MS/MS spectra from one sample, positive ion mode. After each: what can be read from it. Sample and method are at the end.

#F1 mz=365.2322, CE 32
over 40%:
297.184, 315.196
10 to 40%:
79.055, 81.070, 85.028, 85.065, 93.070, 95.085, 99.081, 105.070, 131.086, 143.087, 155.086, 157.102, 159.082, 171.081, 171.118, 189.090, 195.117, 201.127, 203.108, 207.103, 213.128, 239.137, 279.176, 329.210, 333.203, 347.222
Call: Composition C21H33O5+; not identified further. (p = 0.99). Elutes at 10.6 min.
Peaks:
- 79.055 = C6H7+
- 81.070 = C6H9+
- 85.028 = C4H5O2+
- 85.065 = C5H9O+
- 93.070 = C7H9+
- 95.085 = C7H11+
- 99.081 = C6H11O+
- 105.070 = C8H9+
- 131.086 = C10H11+
- 155.086 = C12H11+
- 157.102 = C12H13+
- 171.081 = C12H11O+ loss of C9H22O4
- 171.118 = C13H15+ loss of C8H18O5
- 189.090 = C12H13O2+ loss of C9H20O3
- 195.117 = C15H15+ loss of C6H18O5
- 201.127 = C14H17O+ loss of C7H16O4
- 207.103 = C12H15O3+ loss of C9H18O2
- 297.184 = C20H25O2+ loss of CH8O3
- 315.196 = C20H27O3+ loss of CH6O2
- 347.222 = C21H31O4+ loss of H2O

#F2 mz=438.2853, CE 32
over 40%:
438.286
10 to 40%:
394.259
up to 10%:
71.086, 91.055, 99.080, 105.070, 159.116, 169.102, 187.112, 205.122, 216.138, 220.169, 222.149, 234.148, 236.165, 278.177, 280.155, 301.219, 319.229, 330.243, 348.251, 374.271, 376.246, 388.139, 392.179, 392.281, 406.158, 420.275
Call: Composition C24H40NO6+; not identified further. (p = 0.98). Elutes at 10.5 min.
Peaks:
- 71.086 = C5H11+
- 99.080 = C6H11O+
- 159.116 = C12H15+
- 205.122 = C13H17O2+
- 236.165 = C14H22NO2+
- 280.155 = C15H22NO4+ loss of C9H18O2
- 330.243 = C21H32NO2+ loss of C3H8O4
- 374.271 = C23H36NO3+ loss of CH2O2 + H2O
- 392.281 = C23H38NO4+ loss of CH2O2
- 394.259 = C22H36NO5+ loss of C2H4O
- 420.275 = C24H38NO5+ loss of H2O
- 438.286 = C24H40NO6+ precursor

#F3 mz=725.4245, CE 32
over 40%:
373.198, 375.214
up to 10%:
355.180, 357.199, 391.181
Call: No annotation. Elutes at 10.6 min.

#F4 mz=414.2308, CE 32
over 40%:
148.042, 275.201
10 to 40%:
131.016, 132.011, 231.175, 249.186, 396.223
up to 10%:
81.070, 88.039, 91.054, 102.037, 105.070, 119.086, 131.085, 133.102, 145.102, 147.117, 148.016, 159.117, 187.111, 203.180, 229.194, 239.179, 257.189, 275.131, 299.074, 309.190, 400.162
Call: Likely formula C21H35NO5S ([M+H]+, ion C21H36NO5S+). (p = 0.92). Elutes at 10.6 min.
Peaks:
- 88.039 = C3H6NO2+
- 91.054 = C7H7+
- 102.037 = C4H8NS+
- 105.070 = C8H9+
- 119.086 = C9H11+
- 131.016 = C5H7O2S+
- 131.085 = C10H11+
- 132.011 = C4H6NO2S+
- 133.102 = C10H13+
- 145.102 = C11H13+
- 147.117 = C11H15+
- 148.042 = C5H10NO2S+
- 203.180 = C15H23+
- 231.175 = C16H23O+ loss of C5H13NO4S
- 239.179 = C18H23+ loss of C3H13NO5S
- 275.131 = C13H23O4S+ loss of C8H13NO
- 275.201 = C18H27O2+ loss of C3H9NO3S

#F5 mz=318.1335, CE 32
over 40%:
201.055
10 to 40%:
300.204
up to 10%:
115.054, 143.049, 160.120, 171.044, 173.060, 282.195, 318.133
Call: Composition C17H20NO5+; not identified further. (p = 0.96). Elutes at 10.7 min.
Peaks:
- 115.054 = C9H7+
- 143.049 = C10H7O+ loss of C7H13NO4
- 171.044 = C11H7O2+ loss of C6H13NO3
- 201.055 = C12H9O3+ loss of C5H11NO2
- 318.133 = C17H20NO5+ precursor

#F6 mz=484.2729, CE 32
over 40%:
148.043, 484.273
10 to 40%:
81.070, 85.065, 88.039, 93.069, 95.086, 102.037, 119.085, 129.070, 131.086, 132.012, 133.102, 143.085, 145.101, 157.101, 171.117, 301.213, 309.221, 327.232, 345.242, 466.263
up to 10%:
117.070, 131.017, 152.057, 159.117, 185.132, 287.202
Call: Composition C25H42NO6S+; not identified further. (p = 0.98). Elutes at 10.5 min.
Peaks:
- 81.070 = C6H9+
- 85.065 = C5H9O+
- 88.039 = C3H6NO2+
- 93.069 = C7H9+
- 95.086 = C7H11+
- 102.037 = C4H8NS+
- 117.070 = C9H9+
- 119.085 = C9H11+
- 129.070 = C10H9+
- 131.017 = C5H7O2S+
- 131.086 = C10H11+
- 132.012 = C4H6NO2S+
- 133.102 = C10H13+
- 145.101 = C11H13+
- 148.043 = C5H10NO2S+
- 157.101 = C12H13+
- 159.117 = C12H15+
- 171.117 = C13H15+
- 185.132 = C14H17+
- 287.202 = C19H27O2+ loss of C6H15NO4S
- 309.221 = C22H29O+ loss of C3H13NO5S
- 327.232 = C22H31O2+ loss of C3H11NO4S
- 345.242 = C22H33O3+ loss of C3H9NO3S
- 466.263 = C25H40NO5S+ loss of H2O
- 484.273 = C25H42NO6S+ precursor

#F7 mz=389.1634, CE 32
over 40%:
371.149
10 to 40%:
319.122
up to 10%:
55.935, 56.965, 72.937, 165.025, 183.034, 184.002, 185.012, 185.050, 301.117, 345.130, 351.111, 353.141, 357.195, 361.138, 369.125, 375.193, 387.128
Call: Not annotated. Elutes at 10.7 min.

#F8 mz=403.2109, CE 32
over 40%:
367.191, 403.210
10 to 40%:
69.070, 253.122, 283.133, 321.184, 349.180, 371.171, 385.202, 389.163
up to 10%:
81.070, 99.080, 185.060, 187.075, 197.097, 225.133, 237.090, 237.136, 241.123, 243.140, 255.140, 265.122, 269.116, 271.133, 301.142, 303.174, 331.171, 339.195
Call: Composition C23H31O6+; not identified further. (p = 0.99). Elutes at 10.6 min.
Peaks:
- 69.070 = C5H9+
- 81.070 = C6H9+
- 99.080 = C6H11O+
- 185.060 = C12H9O2+
- 187.075 = C12H11O2+
- 197.097 = C14H13O+
- 225.133 = C9H21O6+ loss of C14H10
- 241.123 = C16H17O2+ loss of C7H14O4
- 253.122 = C17H17O2+ loss of C6H14O4
- 271.133 = C17H19O3+ loss of C6H12O3
- 283.133 = C18H19O3+ loss of C5H12O3
- 303.174 = C22H23O+ loss of CH8O5
- 321.184 = C22H25O2+ loss of CH6O4
- 339.195 = C22H27O3+ loss of CH2O2 + H2O
- 349.180 = C23H25O3+ loss of 3 H2O
- 367.191 = C23H27O4+ loss of 2 H2O
- 385.202 = C23H29O5+ loss of H2O
- 403.210 = C23H31O6+ precursor

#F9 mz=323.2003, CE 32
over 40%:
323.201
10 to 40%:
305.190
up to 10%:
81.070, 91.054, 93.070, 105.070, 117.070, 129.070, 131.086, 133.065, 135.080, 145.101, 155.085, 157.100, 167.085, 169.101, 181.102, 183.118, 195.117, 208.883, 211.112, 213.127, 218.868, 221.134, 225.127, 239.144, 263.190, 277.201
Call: Composition C22H27O2+; not identified further. (p = 0.97). Elutes at 10.6 min.
Peaks:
- 81.070 = C6H9+
- 91.054 = C7H7+
- 93.070 = C7H9+
- 105.070 = C8H9+
- 117.070 = C9H9+
- 129.070 = C10H9+ loss of C12H18O2
- 131.086 = C10H11+ loss of C12H16O2
- 133.065 = C9H9O+ loss of C13H18O
- 135.080 = C9H11O+ loss of C13H16O
- 145.101 = C11H13+ loss of C11H14O2
- 155.085 = C12H11+ loss of C10H16O2
- 157.100 = C12H13+ loss of C10H14O2
- 167.085 = C13H11+ loss of C9H16O2
- 169.101 = C13H13+ loss of C9H14O2
- 181.102 = C14H13+ loss of C8H14O2
- 183.118 = C14H15+ loss of C8H12O2
- 195.117 = C15H15+ loss of C7H12O2
- 211.112 = C15H15O+ loss of C7H12O
- 213.127 = C15H17O+ loss of C7H10O
- 225.127 = C16H17O+ loss of C6H10O
- 239.144 = C17H19O+ loss of C5H8O
- 305.190 = C22H25O+ loss of H2O
- 323.201 = C22H27O2+ precursor

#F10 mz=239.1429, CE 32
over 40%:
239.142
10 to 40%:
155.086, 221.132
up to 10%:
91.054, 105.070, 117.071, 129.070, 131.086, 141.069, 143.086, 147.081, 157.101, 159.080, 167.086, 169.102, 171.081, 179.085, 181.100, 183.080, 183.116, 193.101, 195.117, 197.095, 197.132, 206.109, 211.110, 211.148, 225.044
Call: Composition C17H19O+; not identified further. (p = 0.99). Elutes at 10.4 min.
Peaks:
- 91.054 = C7H7+ loss of C10H12O
- 105.070 = C8H9+ loss of C9H10O
- 117.071 = C9H9+ loss of C8H10O
- 129.070 = C10H9+ loss of C7H10O
- 131.086 = C10H11+ loss of C7H8O
- 141.069 = C11H9+ loss of C6H10O
- 143.086 = C11H11+ loss of C6H8O
- 147.081 = C10H11O+ loss of C7H8
- 155.086 = C12H11+ loss of C5H8O
- 157.101 = C12H13+ loss of C5H6O
- 159.080 = C11H11O+ loss of C6H8
- 167.086 = C13H11+ loss of C4H8O
- 169.102 = C13H13+ loss of C4H6O
- 171.081 = C12H11O+ loss of C5H8
- 179.085 = C14H11+ loss of C3H8O
- 181.100 = C14H13+ loss of C3H6O
- 183.080 = C13H11O+ loss of C4H8
- 183.116 = C14H15+ loss of C3H4O
- 193.101 = C15H13+ loss of C2H6O
- 195.117 = C15H15+ loss of C2H4O
- 197.132 = C15H17+ loss of C2H2O
- 206.109 = C16H14+•
- 211.148 = C16H19+ loss of CO
- 221.132 = C17H17+ loss of H2O
- 239.142 = C17H19O+ precursor

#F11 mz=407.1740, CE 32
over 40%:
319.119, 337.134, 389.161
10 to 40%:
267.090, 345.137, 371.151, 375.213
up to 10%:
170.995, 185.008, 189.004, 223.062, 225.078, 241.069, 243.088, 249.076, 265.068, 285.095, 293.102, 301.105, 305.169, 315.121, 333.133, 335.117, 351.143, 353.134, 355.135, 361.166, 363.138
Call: Unknown. Elutes at 10.5 min.

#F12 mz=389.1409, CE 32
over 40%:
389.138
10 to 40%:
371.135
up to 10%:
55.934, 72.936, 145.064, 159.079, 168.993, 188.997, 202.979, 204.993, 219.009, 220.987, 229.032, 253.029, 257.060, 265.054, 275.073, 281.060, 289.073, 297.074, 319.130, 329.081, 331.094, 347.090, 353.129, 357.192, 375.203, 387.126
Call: Unknown. Elutes at 10.6 min.

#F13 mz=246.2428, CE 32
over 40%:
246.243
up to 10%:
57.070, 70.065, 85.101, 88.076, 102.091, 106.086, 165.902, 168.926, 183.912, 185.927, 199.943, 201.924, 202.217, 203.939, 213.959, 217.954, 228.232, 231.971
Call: Composition C14H32NO2+; not identified further. (p = 1.00). Elutes at 10.6 min.
Peaks:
- 57.070 = C4H9+ loss of C10H23NO2
- 85.101 = C6H13+ loss of C8H19NO2
- 202.217 = C12H28NO+ loss of C2H4O
- 228.232 = C14H30NO+ loss of H2O
- 246.243 = C14H32NO2+ precursor

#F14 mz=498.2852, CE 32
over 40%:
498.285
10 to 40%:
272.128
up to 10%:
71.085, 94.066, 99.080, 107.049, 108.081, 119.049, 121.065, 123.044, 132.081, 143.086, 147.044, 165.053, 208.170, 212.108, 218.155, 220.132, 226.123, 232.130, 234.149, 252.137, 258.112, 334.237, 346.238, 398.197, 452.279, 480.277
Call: Composition C29H40NO6+; not identified further. (p = 0.98). Elutes at 10.7 min.
Peaks:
- 71.085 = C5H11+
- 94.066 = C6H8N+
- 99.080 = C6H11O+
- 107.049 = C7H7O+
- 108.081 = C7H10N+
- 119.049 = C8H7O+
- 121.065 = C8H9O+
- 123.044 = C7H7O2+
- 132.081 = C9H10N+
- 143.086 = C11H11+
- 147.044 = C9H7O2+
- 208.170 = C13H22NO+
- 212.108 = C14H14NO+
- 220.132 = C13H18NO2+
- 226.123 = C15H16NO+
- 234.149 = C14H20NO2+
- 258.112 = C15H16NO3+
- 272.128 = C16H18NO3+
- 334.237 = C20H32NO3+ loss of C9H8O3
- 346.238 = C21H32NO3+ loss of C8H8O3
- 398.197 = C23H28NO5+ loss of C6H12O
- 452.279 = C28H38NO4+ loss of CH2O2
- 498.285 = C29H40NO6+ precursor

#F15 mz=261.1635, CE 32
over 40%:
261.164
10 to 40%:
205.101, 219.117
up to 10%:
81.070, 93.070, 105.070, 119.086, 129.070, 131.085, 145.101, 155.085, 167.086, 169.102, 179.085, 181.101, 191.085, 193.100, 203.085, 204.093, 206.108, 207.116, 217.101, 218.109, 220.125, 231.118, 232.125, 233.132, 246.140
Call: Composition C20H21+; not identified further. (p = 0.98). Elutes at 10.4 min.
Peaks:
- 81.070 = C6H9+ loss of C14H12
- 93.070 = C7H9+ loss of C13H12
- 105.070 = C8H9+ loss of C12H12
- 119.086 = C9H11+ loss of C11H10
- 129.070 = C10H9+ loss of C10H12
- 131.085 = C10H11+ loss of C10H10
- 145.101 = C11H13+ loss of C9H8
- 155.085 = C12H11+ loss of C8H10
- 167.086 = C13H11+ loss of C7H10
- 169.102 = C13H13+ loss of C7H8
- 179.085 = C14H11+ loss of C6H10
- 181.101 = C14H13+ loss of C6H8
- 191.085 = C15H11+ loss of C5H10
- 193.100 = C15H13+ loss of C5H8
- 203.085 = C16H11+ loss of C4H10
- 204.093 = C16H12+•
- 205.101 = C16H13+ loss of C4H8
- 206.108 = C16H14+•
- 207.116 = C16H15+ loss of C4H6
- 217.101 = C17H13+ loss of C3H8
- 218.109 = C17H14+•
- 219.117 = C17H15+ loss of C3H6
- 220.125 = C17H16+•
- 231.118 = C18H15+ loss of C2H6
- 232.125 = C18H16+•
- 233.132 = C18H17+ loss of C2H4
- 246.140 = C19H18+•
- 261.164 = C20H21+ precursor

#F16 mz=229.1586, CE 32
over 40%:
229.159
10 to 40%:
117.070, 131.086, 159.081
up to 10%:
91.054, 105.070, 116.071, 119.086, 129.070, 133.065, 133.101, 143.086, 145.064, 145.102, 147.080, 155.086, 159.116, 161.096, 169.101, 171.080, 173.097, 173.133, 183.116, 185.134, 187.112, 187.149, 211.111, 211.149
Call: Composition C16H21O+; not identified further. (p = 0.99). Elutes at 10.6 min.
Peaks:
- 91.054 = C7H7+ loss of C9H14O
- 105.070 = C8H9+ loss of C8H12O
- 117.070 = C9H9+ loss of C7H12O
- 119.086 = C9H11+ loss of C7H10O
- 129.070 = C10H9+ loss of C6H12O
- 131.086 = C10H11+ loss of C6H10O
- 133.065 = C9H9O+ loss of C7H12
- 133.101 = C10H13+ loss of C6H8O
- 143.086 = C11H11+ loss of C5H10O
- 145.064 = C10H9O+ loss of C6H12
- 145.102 = C11H13+ loss of C5H8O
- 147.080 = C10H11O+ loss of C6H10
- 155.086 = C12H11+ loss of C4H10O
- 159.081 = C11H11O+ loss of C5H10
- 159.116 = C12H15+ loss of C4H6O
- 161.096 = C11H13O+ loss of C5H8
- 169.101 = C13H13+ loss of C3H8O
- 171.080 = C12H11O+ loss of C4H10
- 173.097 = C12H13O+ loss of C4H8
- 173.133 = C13H17+ loss of C3H4O
- 183.116 = C14H15+ loss of C2H6O
- 185.134 = C14H17+ loss of C2H4O
- 187.112 = C13H15O+ loss of C3H6
- 187.149 = C14H19+ loss of C2H2O
- 211.149 = C16H19+ loss of H2O
- 229.159 = C16H21O+ precursor

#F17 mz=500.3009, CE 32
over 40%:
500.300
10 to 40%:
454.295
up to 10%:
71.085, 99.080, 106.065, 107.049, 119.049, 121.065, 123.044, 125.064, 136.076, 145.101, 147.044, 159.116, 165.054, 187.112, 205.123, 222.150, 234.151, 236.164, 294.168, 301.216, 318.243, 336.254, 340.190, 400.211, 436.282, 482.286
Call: Composition C29H42NO6+; not identified further. Class: Carboxylic acids and derivatives. (p = 0.99). Elutes at 10.7 min.
Peaks:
- 71.085 = C5H11+
- 99.080 = C6H11O+
- 106.065 = C7H8N+
- 107.049 = C7H7O+
- 119.049 = C8H7O+
- 121.065 = C8H9O+
- 123.044 = C7H7O2+
- 136.076 = C8H10NO+
- 145.101 = C11H13+
- 147.044 = C9H7O2+
- 159.116 = C12H15+
- 165.054 = C9H9O3+
- 187.112 = C13H15O+
- 205.123 = C13H17O2+
- 222.150 = C13H20NO2+
- 236.164 = C14H22NO2+
- 301.216 = C20H29O2+ loss of C9H13NO4
- 318.243 = C20H32NO2+ loss of C9H10O4
- 336.254 = C20H34NO3+ loss of C9H8O3
- 340.190 = C21H26NO3+ loss of C8H16O3
- 400.211 = C23H30NO5+ loss of C6H12O
- 454.295 = C28H40NO4+ loss of CH2O2
- 500.300 = C29H42NO6+ precursor

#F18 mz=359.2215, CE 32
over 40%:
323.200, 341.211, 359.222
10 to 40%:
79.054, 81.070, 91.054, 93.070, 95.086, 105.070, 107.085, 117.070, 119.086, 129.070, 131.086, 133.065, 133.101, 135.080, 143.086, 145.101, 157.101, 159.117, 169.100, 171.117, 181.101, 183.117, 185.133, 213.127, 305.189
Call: Composition C22H31O4+; not identified further. (p = 1.00). Elutes at 10.6 min.
Peaks:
- 79.054 = C6H7+
- 81.070 = C6H9+
- 91.054 = C7H7+
- 93.070 = C7H9+
- 95.086 = C7H11+
- 105.070 = C8H9+
- 107.085 = C8H11+
- 117.070 = C9H9+
- 119.086 = C9H11+
- 129.070 = C10H9+
- 131.086 = C10H11+
- 133.065 = C9H9O+
- 133.101 = C10H13+
- 135.080 = C9H11O+
- 143.086 = C11H11+
- 145.101 = C11H13+
- 157.101 = C12H13+
- 159.117 = C12H15+
- 171.117 = C13H15+ loss of C9H16O4
- 181.101 = C14H13+ loss of C8H18O4
- 183.117 = C14H15+ loss of C8H16O4
- 185.133 = C14H17+ loss of C8H14O4
- 213.127 = C15H17O+ loss of C7H14O3
- 305.189 = C22H25O+ loss of 3 H2O
- 323.200 = C22H27O2+ loss of 2 H2O
- 341.211 = C22H29O3+ loss of H2O
- 359.222 = C22H31O4+ precursor

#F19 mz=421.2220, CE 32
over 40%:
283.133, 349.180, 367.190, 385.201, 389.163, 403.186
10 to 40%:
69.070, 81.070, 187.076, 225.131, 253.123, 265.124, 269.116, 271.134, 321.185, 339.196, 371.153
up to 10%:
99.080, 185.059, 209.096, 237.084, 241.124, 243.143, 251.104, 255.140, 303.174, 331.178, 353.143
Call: Composition C23H33O7+; not identified further. (p = 0.93). Elutes at 10.6 min.
Peaks:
- 69.070 = C5H9+
- 81.070 = C6H9+
- 99.080 = C6H11O+
- 185.059 = C12H9O2+
- 187.076 = C12H11O2+
- 209.096 = C15H13O+
- 271.134 = C17H19O3+ loss of C6H14O4
- 303.174 = C22H23O+ loss of CH10O6
- 321.185 = C22H25O2+ loss of CH8O5
- 339.196 = C22H27O3+ loss of CH6O4
- 349.180 = C23H25O3+ loss of H8O4
- 367.190 = C23H27O4+ loss of 3 H2O
- 385.201 = C23H29O5+ loss of 2 H2O

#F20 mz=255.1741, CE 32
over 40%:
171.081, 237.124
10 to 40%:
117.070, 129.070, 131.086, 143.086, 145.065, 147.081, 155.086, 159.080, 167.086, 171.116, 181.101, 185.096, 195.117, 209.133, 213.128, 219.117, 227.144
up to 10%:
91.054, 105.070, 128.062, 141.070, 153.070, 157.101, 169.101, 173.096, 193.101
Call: Composition C18H23O+; not identified further. This ion alone may not settle the call. (p = 0.92). Elutes at 10.4 min.
Peaks:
- 91.054 = C7H7+ loss of C11H16O
- 105.070 = C8H9+ loss of C10H14O
- 117.070 = C9H9+ loss of C9H14O
- 129.070 = C10H9+ loss of C8H14O
- 131.086 = C10H11+ loss of C8H12O
- 141.070 = C11H9+ loss of C7H14O
- 143.086 = C11H11+ loss of C7H12O
- 145.065 = C10H9O+ loss of C8H14
- 147.081 = C10H11O+ loss of C8H12
- 153.070 = C12H9+ loss of C6H14O
- 155.086 = C12H11+ loss of C6H12O
- 157.101 = C12H13+ loss of C6H10O
- 159.080 = C11H11O+ loss of C7H12
- 167.086 = C13H11+ loss of C5H12O
- 169.101 = C13H13+ loss of C5H10O
- 171.081 = C12H11O+ loss of C6H12
- 171.116 = C13H15+ loss of C5H8O
- 173.096 = C12H13O+ loss of C6H10
- 181.101 = C14H13+ loss of C4H10O
- 185.096 = C13H13O+ loss of C5H10
- 193.101 = C15H13+ loss of C3H10O
- 195.117 = C15H15+ loss of C3H8O
- 209.133 = C16H17+ loss of C2H6O
- 213.128 = C15H17O+ loss of C3H6
- 227.144 = C16H19O+ loss of C2H4

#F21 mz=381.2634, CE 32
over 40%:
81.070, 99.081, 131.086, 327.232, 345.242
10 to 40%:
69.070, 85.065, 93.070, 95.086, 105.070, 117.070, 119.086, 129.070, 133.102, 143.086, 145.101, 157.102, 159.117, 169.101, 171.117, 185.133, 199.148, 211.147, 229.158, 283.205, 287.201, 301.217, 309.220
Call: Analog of cholic acid (CC(CCC(=O)O)C1CCC2C3C(O)CC4CC(O)CCC4(C)C3CC(O)C12C); mass difference -28.0313, -C2H4. (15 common, 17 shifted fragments) Ion C22H37O5+, neutral C22H36O5. The link is tentative. Elutes at 10.5 min.
Peaks:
- 81.070 = C6H9+
- 93.070 = C7H9+
- 95.086 = C7H11+
- 105.070 = C8H9+
- 117.070 = C9H9+
- 119.086 = C9H11+
- 129.070 = C10H9+
- 131.086 = C10H11+
- 133.102 = C10H13+
- 143.086 = C11H11+
- 145.101 = C11H13+
- 157.102 = C12H13+
- 159.117 = C12H15+
- 169.101 = C13H13+
- 171.117 = C13H15+
- 185.133 = C14H17+ loss of C8H20O5
- 199.148 = C15H19+ loss of C7H18O5
- 327.232 = C22H31O2+ loss of 3 H2O
- 345.242 = C22H33O3+ loss of 2 H2O

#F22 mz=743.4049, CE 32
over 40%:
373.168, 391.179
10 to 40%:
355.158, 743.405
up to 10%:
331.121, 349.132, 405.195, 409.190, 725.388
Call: Unknown. Elutes at 10.6 min.

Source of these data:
Species: Homo sapiens
MS platform: Thermo Q Exactive HF-X Orbitrap
Clinical group: normal semen quality
Birth outcome: Not-live birth
Material: seminal plasma
This injection: seminal quality: NSQ; chromatography: Reversed phase; Acquity UPLC HSS T3 C18 (100 x 2.1mm, 1.8um)
Study: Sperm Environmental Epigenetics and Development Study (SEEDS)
